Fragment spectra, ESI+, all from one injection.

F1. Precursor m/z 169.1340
[Masse 169.1340 Int. 0.194 <precursor>, Masse 155.0298 Int. 0.890, Masse 144.9978 Int. 0.125, Masse 141.1388 Int. 0.095 <C8H17N2+ (CO lost)>, Masse 141.1025 Int. 1.000 <C7H13N2O+ (C2H4 lost)>, Masse 137.0193 Int. 0.167, Masse 124.1126 Int. 0.230 <C8H14N+ (CH3NO lost)>, Masse 113.1078 Int. 0.858 <C6H13N2+ (C3H4O lost)>, Masse 109.0653 Int. 0.049 <C7H9O+ (C2H8N2 lost)>, Masse 104.9641 Int. 0.048, Masse 99.0559 Int. 0.235 <C4H7N2O+ (C5H10 lost)>, Masse 98.0606 Int. 0.027, Masse 96.0815 Int. 0.079 <C6H10N+ (C3H7NO lost)>, Masse 82.0658 Int. 0.093 <C5H8N+ (C4H9NO lost)>, Masse 81.0707 Int. 0.053 <C6H9+ (C3H8N2O lost)>, Masse 72.0816 Int. 0.270 <C4H10N+ (C5H7NO lost)>, Masse 72.0452 Int. 0.057 <C3H6NO+ (C6H11N lost)>, Masse 70.0659 Int. 0.560 <C4H8N+ (C5H9NO lost)>]
Assignment: The ion is C9H17N2O+. Possibly formed in the source. Confidence 0.99. Elutes at 4.6 min.

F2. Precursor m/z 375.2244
[Masse 333.0540 Int. 0.120, Masse 270.1820 Int. 0.096 <C13H24N3O3+ (C3H7NO3 lost)>, Masse 262.1402 Int. 0.050 <C10H20N3O5+ (C6H11NO lost)>, Masse 244.1294 Int. 0.040 <C10H18N3O4+ (C6H13NO2 lost)>, Masse 225.1604 Int. 0.083 <C12H21N2O2+ (C4H10N2O4 lost)>, Masse 205.1189 Int. 0.161 <C8H17N2O4+ (C8H14N2O2 lost)>, Masse 171.1132 Int. 0.216 <C8H15N2O2+>, Masse 157.0975 Int. 0.127 <C7H13N2O2+>, Masse 143.1183 Int. 0.049 <C7H15N2O+>, Masse 129.1027 Int. 0.198 <C6H13N2O+>, Masse 86.0971 Int. 0.355 <C5H12N+>, Masse 73.0476 Int. 0.038, Masse 72.0816 Int. 1.000 <C4H10N+>, Masse 70.0660 Int. 0.046 <C4H8N+>]
Assignment: The ion is C16H31N4O6+. Confidence 0.90. Elutes at 4.6 min.

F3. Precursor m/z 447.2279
[Masse 447.2285 Int. 0.116 <precursor>, Masse 351.1772 Int. 0.032, Masse 346.1854 Int. 0.024, Masse 323.1826 Int. 0.032, Masse 320.0809 Int. 0.027, Masse 283.8682 Int. 0.023, Masse 261.0721 Int. 0.024, Masse 252.1098 Int. 0.034, Masse 245.1926 Int. 0.027, Masse 211.1445 Int. 0.203 <C11H19N2O2+>, Masse 201.1062 Int. 0.033, Masse 183.1497 Int. 0.367 <C10H19N2O+>, Masse 118.1305 Int. 0.024, Masse 110.0718 Int. 0.281 <C5H8N3+>, Masse 104.0532 Int. 0.028, Masse 86.0971 Int. 0.140 <C5H12N+>, Masse 72.0816 Int. 0.035, Masse 70.0660 Int. 1.000 <C4H8N+>]
Assignment: Likely formula C19H34N4O6S ([M+H]+, ion C19H35N4O6S+). Likely class: Polypeptides. Confidence 0.97. Elutes at 4.8 min.
Candidates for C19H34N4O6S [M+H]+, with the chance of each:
  CSCCC(NC(=O)C(CO)NC(=O)C1CCCN1C(=O)C(N)CC(C)C)C(=O)O (in silico), p=0.09
  CCC(C)C(N)C(=O)N1CCCC1C(=O)NC(CO)C(=O)NC(CCSC)C(=O)O (in silico), p=0.03
  something else, p=0.88

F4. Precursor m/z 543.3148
[Masse 478.2642 Int. 0.053, Masse 331.1615 Int. 1.000 <C13H23N4O6+>, Masse 314.1353 Int. 0.305 <C13H20N3O6+>, Masse 313.1513 Int. 0.215 <C13H21N4O5+>, Masse 283.1055 Int. 0.080 <C11H15N4O5+>, Masse 234.1088 Int. 0.107 <C8H16N3O5+>, Masse 217.0825 Int. 0.216 <C8H13N2O5+>, Masse 216.0985 Int. 0.242 <C8H14N3O4+>, Masse 212.1035 Int. 0.565 <C9H14N3O3+>, Masse 205.0717 Int. 0.052, Masse 185.1658 Int. 0.067 <C10H21N2O+>, Masse 167.0817 Int. 0.091 <C8H11N2O2+>, Masse 147.0769 Int. 0.063 <C5H11N2O3+>, Masse 140.0242 Int. 0.047, Masse 129.9236 Int. 0.049, Masse 86.0972 Int. 0.301 <C5H12N+>, Masse 84.9983 Int. 0.049, Masse 70.0660 Int. 0.958 <C4H8N+>]
Assignment: Likely formula C24H42N6O8 ([M+H]+, ion C24H43N6O8+). Likely class: Polypeptides. Confidence 0.98. Elutes at 4.8 min.

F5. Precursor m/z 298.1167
[Masse 298.1170 Int. 1.000 <precursor>, Masse 284.0097 Int. 0.039, Masse 201.1243 Int. 0.033, Masse 167.1548 Int. 0.058, Masse 137.1136 Int. 0.025, Masse 107.0971 Int. 0.028, Masse 98.0971 Int. 0.031 <C6H12N+>, Masse 86.0972 Int. 0.048 <C5H12N+>, Masse 72.0816 Int. 0.023 <C4H10N+>, Masse 70.0660 Int. 0.411 <C4H8N+>]
Assignment: The ion is C14H17N3NaO3+. Likely class: Carboxylic acids and derivatives. Another ion of the same compound would help confirm this. Confidence 0.98. Elutes at 4.9 min.

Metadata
Source: Pseudomonas donghuensis
Mass spectrometer: Q Exactive
Preparation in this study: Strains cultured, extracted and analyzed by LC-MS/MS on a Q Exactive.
Sample: strain: HYS
Project: Tiny Earth JGI strains Batch 1
Accession: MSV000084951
